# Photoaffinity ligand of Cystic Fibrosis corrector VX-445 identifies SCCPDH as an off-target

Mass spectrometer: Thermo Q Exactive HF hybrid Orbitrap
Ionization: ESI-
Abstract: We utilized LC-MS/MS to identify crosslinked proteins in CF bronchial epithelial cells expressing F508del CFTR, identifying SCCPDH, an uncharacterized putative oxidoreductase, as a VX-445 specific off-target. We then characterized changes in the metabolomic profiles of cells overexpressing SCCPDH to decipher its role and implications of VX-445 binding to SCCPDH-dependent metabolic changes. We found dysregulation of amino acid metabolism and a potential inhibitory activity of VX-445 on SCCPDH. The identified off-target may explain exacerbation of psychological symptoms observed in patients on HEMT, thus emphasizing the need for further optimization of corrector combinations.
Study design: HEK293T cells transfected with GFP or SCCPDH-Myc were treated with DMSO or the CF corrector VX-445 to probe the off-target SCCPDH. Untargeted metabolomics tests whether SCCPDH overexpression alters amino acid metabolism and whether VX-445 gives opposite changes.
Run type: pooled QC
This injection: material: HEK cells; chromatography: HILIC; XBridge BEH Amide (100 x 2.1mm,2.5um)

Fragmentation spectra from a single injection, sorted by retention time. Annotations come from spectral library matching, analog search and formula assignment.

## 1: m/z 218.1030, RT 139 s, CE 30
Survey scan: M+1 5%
{"peaks": [[71.0137, 13.3, "C3H3O2- loss of C6H13NO3"], [71.0502, 7.5, "C4H7O- loss of C5H9NO4"], [88.0404, 100.0, "C3H6NO2- loss of C6H10O3"], [123.9768, 6.6], [146.0816, 59.9, "C6H12NO3- loss of C3H4O2"], [212.2546, 13.1], [218.1034, 29.6, "C9H16NO5- (precursor)"]]}
Identity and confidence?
C9H17NO5, seen as [M-H]-; assigned to pantothenic acid, CC(C)(CO)C(O)C(=O)NCCC(=O)O. Class: Organooxygen compounds.
Possible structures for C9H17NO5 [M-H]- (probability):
  pantothenic acid, CC(C)(CO)C(O)C(=O)NCCC(=O)O (0.97)
  not listed (0.03)

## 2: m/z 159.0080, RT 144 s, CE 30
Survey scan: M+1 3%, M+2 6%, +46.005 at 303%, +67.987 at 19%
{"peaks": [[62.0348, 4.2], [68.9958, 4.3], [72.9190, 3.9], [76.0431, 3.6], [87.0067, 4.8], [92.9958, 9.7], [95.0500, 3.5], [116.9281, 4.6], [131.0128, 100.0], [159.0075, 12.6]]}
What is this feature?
No confident match or formula.

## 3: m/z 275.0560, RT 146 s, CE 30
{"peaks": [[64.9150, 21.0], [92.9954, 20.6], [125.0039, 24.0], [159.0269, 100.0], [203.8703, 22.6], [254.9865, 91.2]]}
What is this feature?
Unknown.

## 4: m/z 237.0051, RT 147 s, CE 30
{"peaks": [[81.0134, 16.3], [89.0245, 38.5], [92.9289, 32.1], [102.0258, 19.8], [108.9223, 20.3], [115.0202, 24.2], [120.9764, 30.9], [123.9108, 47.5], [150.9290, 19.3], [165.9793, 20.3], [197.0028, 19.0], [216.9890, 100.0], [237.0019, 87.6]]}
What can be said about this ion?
Unknown.

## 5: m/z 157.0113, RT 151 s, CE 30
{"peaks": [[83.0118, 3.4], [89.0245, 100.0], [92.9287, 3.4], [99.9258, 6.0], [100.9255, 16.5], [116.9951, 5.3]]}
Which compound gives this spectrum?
No annotation.

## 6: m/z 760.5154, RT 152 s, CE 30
{"peaks": [[78.9590, 26.3, "O3P-"], [96.9695, 6.3, "H2O4P-"], [152.9950, 35.7, "C3H6O5P-"], [207.8985, 3.0], [220.8571, 3.2], [253.2176, 18.4, "C16H29O2-"], [255.2328, 63.1, "C16H31O2-"], [281.2477, 26.3, "C18H33O2-"], [283.2646, 43.1, "C18H35O2-"], [389.2104, 6.7], [391.2254, 32.1], [409.2380, 10.6], [417.2428, 8.8], [419.2567, 29.1, "C21H40O6P-"], [437.2705, 8.9], [673.4821, 100.0], [760.5145, 18.6, "C40H75NO10P- (precursor)"]]}
Best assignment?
Lipid: PS 34:1 (C40H76NO10P, [M-H]-).

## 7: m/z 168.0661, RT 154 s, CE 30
{"peaks": [[107.0376, 4.0], [108.0452, 8.3, "C6H6NO- loss of C2H4O2"], [110.0604, 2.7], [121.0527, 9.2], [122.0603, 52.1, "C7H8NO- loss of CH2O2"], [135.0323, 3.6], [138.0552, 18.9, "C7H8NO2- loss of CH2O"], [150.0554, 100.0, "C8H8NO2- loss of H2O"], [166.0501, 30.2], [168.0667, 16.4, "C8H10NO3- (precursor)"]]}
What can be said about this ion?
pyridoxine, C8H11NO3, [M-H]-, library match (level 2). SMILES Cc1ncc(CO)c(CO)c1O

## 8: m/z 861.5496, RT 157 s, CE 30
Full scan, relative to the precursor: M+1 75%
{"peaks": [[62.0609, 1.8], [78.9589, 13.4, "O3P-"], [96.9698, 3.4, "H2O4P-"], [143.0468, 1.9, "C3H12O4P-"], [152.9954, 5.2, "C3H6O5P-"], [212.7704, 2.4], [223.0016, 3.3], [241.0115, 15.5], [279.2347, 6.2, "C18H31O2-"], [281.2485, 47.0, "C18H33O2-"], [283.2652, 6.1, "C18H35O2-"], [324.6992, 1.8], [417.2438, 5.6], [579.2968, 5.9], [603.4265, 1.8], [671.6954, 2.3], [861.5521, 100.0, "C45H82O13P- (precursor)"]]}
Which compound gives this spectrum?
PI 18:1_18:1, C45H83O13P, [M-H]-; phosphatidylinositol by its class-specific fragments. Chain lengths come from the fragments; sn-positions and double-bond positions are open.

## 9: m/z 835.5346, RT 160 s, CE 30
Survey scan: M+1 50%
{"peaks": [[78.9589, 14.8, "O3P-"], [96.9694, 4.0, "H2O4P-"], [121.1433, 2.3], [152.9951, 7.3, "C3H6O5P-"], [174.1969, 2.4], [223.0013, 4.1], [241.0117, 15.4], [253.2183, 9.2, "C16H29O2-"], [255.2336, 20.1, "C16H31O2-"], [281.2477, 26.0, "C18H33O2-"], [283.2657, 7.7, "C18H35O2-"], [515.8148, 2.4], [553.2795, 4.2], [835.5358, 100.0, "C43H80O13P- (precursor)"]]}
Best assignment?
PI 34:1, C43H81O13P, [M-H]-; phosphatidylinositol by its class-specific fragments. Sum composition; the individual chains are not resolved.

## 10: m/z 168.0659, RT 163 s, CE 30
{"peaks": [[54.0276, 3.1], [108.0448, 9.0, "C6H6NO- loss of C2H4O2"], [121.0526, 8.1], [122.0603, 51.8, "C7H8NO- loss of CH2O2"], [135.0313, 3.9], [138.0555, 21.2, "C7H8NO2- loss of CH2O"], [150.0554, 100.0, "C8H8NO2- loss of H2O"], [166.0504, 31.4], [168.0657, 13.8, "C8H10NO3- (precursor)"]]}
Which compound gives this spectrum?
Putatively pyridoxine (C8H11NO3, [M-H]-): C(O)c1cnc(C)c(O)c1CO

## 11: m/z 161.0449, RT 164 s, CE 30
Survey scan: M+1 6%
{"peaks": [[57.0343, 100.0, "C3H5O- loss of C3H4O4"], [59.0136, 26.9, "C2H3O2- loss of C4H6O3"], [99.0451, 96.3, "C5H7O2- loss of CH2O3"], [101.0241, 33.8, "C4H5O3- loss of C2H4O2"], [102.8629, 3.7], [115.0204, 3.3], [120.9901, 4.7], [161.0441, 15.3, "C6H9O5- (precursor)"]]}
Annotation?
Ion formula C6H9O5-; adduct and structure open. Class: Fatty Acyls.

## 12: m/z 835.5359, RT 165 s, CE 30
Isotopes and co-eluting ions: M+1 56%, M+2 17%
{"peaks": [[78.9588, 13.8, "O3P-"], [96.9694, 2.7, "H2O4P-"], [152.9957, 6.7, "C3H6O5P-"], [223.0022, 3.3], [241.0117, 15.2], [253.2161, 8.1, "C16H29O2-"], [255.2331, 23.2, "C16H31O2-"], [281.2491, 25.7, "C18H33O2-"], [283.2652, 7.7, "C18H35O2-"], [391.2254, 2.5], [419.2534, 2.3], [553.2805, 3.7], [558.3694, 1.5], [588.9523, 1.3], [782.1268, 1.4], [835.5358, 100.0, "C43H80O13P- (precursor)"]]}
Annotation?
phosphatidylinositol; PI 16:0_18:1; C43H81O13P; [M-H]-. Chain lengths come from the fragments; sn-positions and double-bond positions are open.

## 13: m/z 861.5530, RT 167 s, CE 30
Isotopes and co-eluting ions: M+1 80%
{"peaks": [[78.9592, 11.8, "O3P-"], [152.9954, 7.2, "C3H6O5P-"], [157.0818, 1.8], [223.0018, 2.5], [241.0119, 16.9], [255.2307, 2.7, "C16H31O2-"], [279.2346, 3.8, "C18H31O2-"], [281.2486, 44.3, "C18H33O2-"], [283.2650, 5.7, "C18H35O2-"], [417.2430, 5.0], [579.2950, 2.5], [861.5511, 100.0, "C45H82O13P- (precursor)"]]}
What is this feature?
[M-H]- of PI 18:1_18:1, C45H83O13P (rule-based lipid annotation). Double-bond positions are not determined.

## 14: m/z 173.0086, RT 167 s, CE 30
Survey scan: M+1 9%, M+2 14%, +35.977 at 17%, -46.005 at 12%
{"peaks": [[61.9882, 7.1], [85.0295, 100.0, "C4H5O2- loss of C2O4"], [89.0245, 6.6, "C3H5O3- loss of C3O3"], [111.0081, 8.8, "C5H3O3- loss of CH2O3"], [129.0182, 16.6, "C5H5O4- loss of CO2"], [132.9902, 17.3], [152.9963, 19.0], [173.0047, 5.2]]}
Which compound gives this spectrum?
Ion formula C6H5O6-; adduct and structure open.

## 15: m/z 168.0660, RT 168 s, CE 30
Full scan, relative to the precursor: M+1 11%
{"peaks": [[108.0449, 11.1, "C6H6NO- loss of C2H4O2"], [121.0522, 5.8], [122.0605, 58.6, "C7H8NO- loss of CH2O2"], [138.0555, 23.8, "C7H8NO2- loss of CH2O"], [150.0554, 100.0, "C8H8NO2- loss of H2O"], [166.0502, 23.8], [168.0658, 20.7, "C8H10NO3- (precursor)"]]}
What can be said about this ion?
[M-H]-, C8H11NO3, Cc1ncc(CO)c(CO)c1O, pyridoxine [level 2]

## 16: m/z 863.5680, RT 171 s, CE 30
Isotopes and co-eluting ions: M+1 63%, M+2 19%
{"peaks": [[78.9591, 12.0, "O3P-"], [79.0691, 1.0], [95.9525, 3.3], [95.9594, 2.1], [96.9699, 2.4, "H2O4P-"], [152.9953, 6.5, "C3H6O5P-"], [223.0016, 2.7], [241.0117, 15.7], [281.2486, 28.0, "C18H33O2-"], [281.2819, 2.0, "C19H37O-"], [283.2645, 27.3, "C18H35O2-"], [303.3361, 1.4], [303.3672, 1.5], [417.2499, 1.2, "C21H37O8-"], [419.2579, 5.1], [581.3157, 5.1], [709.4915, 1.4, "C40H69O10- loss of C5H15O3P"], [863.5676, 100.0, "C45H84O13P- (precursor)"]]}
Best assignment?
Level 3: PI 18:0_18:1 | C45H85O13P | [M-H]-.

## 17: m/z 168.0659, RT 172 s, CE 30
{"peaks": [[68.9958, 5.5], [108.0450, 9.0, "C6H6NO- loss of C2H4O2"], [121.0530, 6.9], [122.0601, 47.8, "C7H8NO- loss of CH2O2"], [138.0554, 18.2, "C7H8NO2- loss of CH2O"], [150.0553, 100.0, "C8H8NO2- loss of H2O"], [166.0503, 19.6], [168.0660, 17.5, "C8H10NO3- (precursor)"]]}
Identity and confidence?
C8H11NO3, seen as [M-H]-. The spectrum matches pyridoxine, OCc1c(CO)cnc(C)c1O (MSI level 2).

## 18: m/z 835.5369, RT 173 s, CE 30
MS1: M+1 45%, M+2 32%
{"peaks": [[78.9589, 9.1, "O3P-"], [152.9950, 6.6, "C3H6O5P-"], [241.0121, 16.2], [253.2175, 6.6, "C16H29O2-"], [255.2334, 23.4, "C16H31O2-"], [281.2480, 22.9, "C18H33O2-"], [283.2635, 5.2, "C18H35O2-"], [303.3422, 4.5], [417.2429, 3.0], [835.5367, 100.0, "C43H80O13P- (precursor)"]]}
What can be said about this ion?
[M-H]- of PI 16:0_18:1, C43H81O13P (rule-based lipid annotation). Chain lengths come from the fragments; sn-positions and double-bond positions are open.

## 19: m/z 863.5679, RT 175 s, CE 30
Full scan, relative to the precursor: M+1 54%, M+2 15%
{"peaks": [[78.9589, 12.9, "O3P-"], [95.9535, 2.7], [130.8952, 1.8], [152.9955, 5.6, "C3H6O5P-"], [182.9988, 1.8], [223.0008, 4.2], [241.0114, 12.2], [273.7632, 1.8], [281.2486, 24.4, "C18H33O2-"], [283.2641, 22.9, "C18H35O2-"], [303.3299, 2.3], [303.3636, 3.4], [419.2589, 2.7], [581.3129, 4.8], [863.5676, 100.0, "C45H84O13P- (precursor)"]]}
Which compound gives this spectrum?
Fragments are those of a phosphatidylinositol. Mass fits PI 18:0_18:1, C45H85O13P, as [M-H]-. Chain lengths come from the fragments; sn-positions and double-bond positions are open.

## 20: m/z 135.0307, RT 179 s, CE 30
{"peaks": [[51.0329, 7.0], [58.9035, 6.1], [83.9606, 9.5], [92.0254, 100.0, "C4H2N3- loss of HNCO"], [115.0198, 39.5], [135.0308, 60.1, "C5H3N4O- (precursor)"]]}
Annotation?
Ion formula C5H3N4O-; adduct and structure open.

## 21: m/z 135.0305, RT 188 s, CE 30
{"peaks": [[66.9990, 9.1], [84.0438, 7.9], [92.0255, 100.0, "C4H2N3- loss of HNCO"], [115.0200, 51.5], [135.0309, 69.6, "C5H3N4O- (precursor)"]]}
Best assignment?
Ion formula C5H3N4O-; adduct and structure open.

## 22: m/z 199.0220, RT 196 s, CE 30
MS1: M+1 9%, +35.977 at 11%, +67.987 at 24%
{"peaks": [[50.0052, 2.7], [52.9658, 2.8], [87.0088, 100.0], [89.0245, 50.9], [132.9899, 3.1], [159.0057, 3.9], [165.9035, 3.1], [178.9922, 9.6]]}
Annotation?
Unassigned.

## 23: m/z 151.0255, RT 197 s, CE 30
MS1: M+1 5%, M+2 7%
{"peaks": [[63.0781, 3.8], [108.0196, 31.6, "C4H2N3O- loss of HNCO"], [126.0301, 4.5], [130.9932, 5.1], [151.0254, 100.0, "C5H3N4O2- (precursor)"]]}
Which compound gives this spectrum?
C5H3N4O2-; most likely C5H4N4O2 as [M-H]-. No structure assigned.
Possible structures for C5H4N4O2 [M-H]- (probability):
  Oxypurinol, O=c1nc2[nH][nH]cc-2c(=O)[nH]1 (0.18)
  not listed (0.82)

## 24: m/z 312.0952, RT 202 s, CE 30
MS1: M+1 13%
{"peaks": [[52.9166, 2.3], [68.9482, 2.6], [134.0465, 100.0], [209.9162, 4.9], [266.0896, 8.1, "C10H12N5O4- loss of CH2O2"]]}
What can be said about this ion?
Ion formula C11H14N5O6-; adduct and structure open.

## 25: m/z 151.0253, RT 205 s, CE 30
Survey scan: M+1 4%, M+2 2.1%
{"peaks": [[108.0199, 41.6, "C4H2N3O- loss of HNCO"], [120.1527, 2.0], [126.0305, 3.7], [130.9946, 3.4], [151.0254, 100.0, "C5H3N4O2- (precursor)"]]}
Which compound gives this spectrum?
C5H3N4O2-; most likely C5H4N4O2 as [M-H]-. No structure assigned.
Possible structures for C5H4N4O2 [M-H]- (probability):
  Oxypurinol, O=c1nc2[nH][nH]cc-2c(=O)[nH]1 (0.18)
  not listed (0.82)

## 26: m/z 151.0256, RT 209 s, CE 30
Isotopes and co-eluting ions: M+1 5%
{"peaks": [[51.9889, 2.6], [54.0028, 3.3], [55.9351, 3.0], [97.1099, 3.0], [108.0197, 41.4, "C4H2N3O- loss of HNCO"], [151.0254, 100.0, "C5H3N4O2- (precursor)"]]}
Identity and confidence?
C5H3N4O2-; most likely C5H4N4O2 as [M-H]-. No structure assigned.
Possible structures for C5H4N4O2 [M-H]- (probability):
  Oxypurinol, O=c1nc2[nH][nH]cc-2c(=O)[nH]1 (0.44)
  not listed (0.56)

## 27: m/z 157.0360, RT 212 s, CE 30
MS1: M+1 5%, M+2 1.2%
{"peaks": [[71.0249, 9.8, "C2H3N2O- loss of C2H2N2O2"], [79.9205, 3.0], [89.0244, 100.0], [97.0043, 63.4, "C3HN2O2- loss of CH4N2O"], [114.0300, 52.4, "C3H4N3O2- loss of HNCO"], [140.0097, 3.0, "C4H2N3O3- loss of NH3"], [157.0348, 5.3, "C4H5N4O3- (precursor)"]]}
What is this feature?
[M-H]- of C4H6N4O3. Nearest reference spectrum Allantoin, N(C(=N)O)C1N=C(O)N=C1O; the fit is partial, so an isomer is as likely. Class: Azoles.

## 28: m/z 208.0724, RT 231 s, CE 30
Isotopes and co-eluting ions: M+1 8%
{"peaks": [[70.0801, 4.7], [82.0299, 5.6, "C4H4NO- loss of C5H6N2O2"], [83.0248, 5.1, "C3H3N2O- loss of C6H7NO2"], [114.1050, 5.1], [116.0168, 5.1], [125.0350, 6.6, "C5H5N2O2- loss of C4H5NO"], [136.9123, 5.4], [166.0616, 100.0, "C7H8N3O2- loss of C2H2O"]]}
What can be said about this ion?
C9H10N3O3-; most likely C9H11N3O3 as [M-H]-. No structure assigned.

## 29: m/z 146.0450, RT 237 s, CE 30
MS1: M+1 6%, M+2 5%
{"peaks": [[58.0297, 100.0, "C2H4NO- loss of C3H4O3"], [68.9957, 55.3], [74.0248, 55.5, "C2H4NO2- loss of C3H4O2"], [102.0558, 94.7, "C4H8NO2- loss of CO2"], [102.9491, 49.6], [146.0459, 67.9, "C5H8NO4- (precursor)"]]}
Identity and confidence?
Ion formula C5H8NO4-; adduct and structure open.
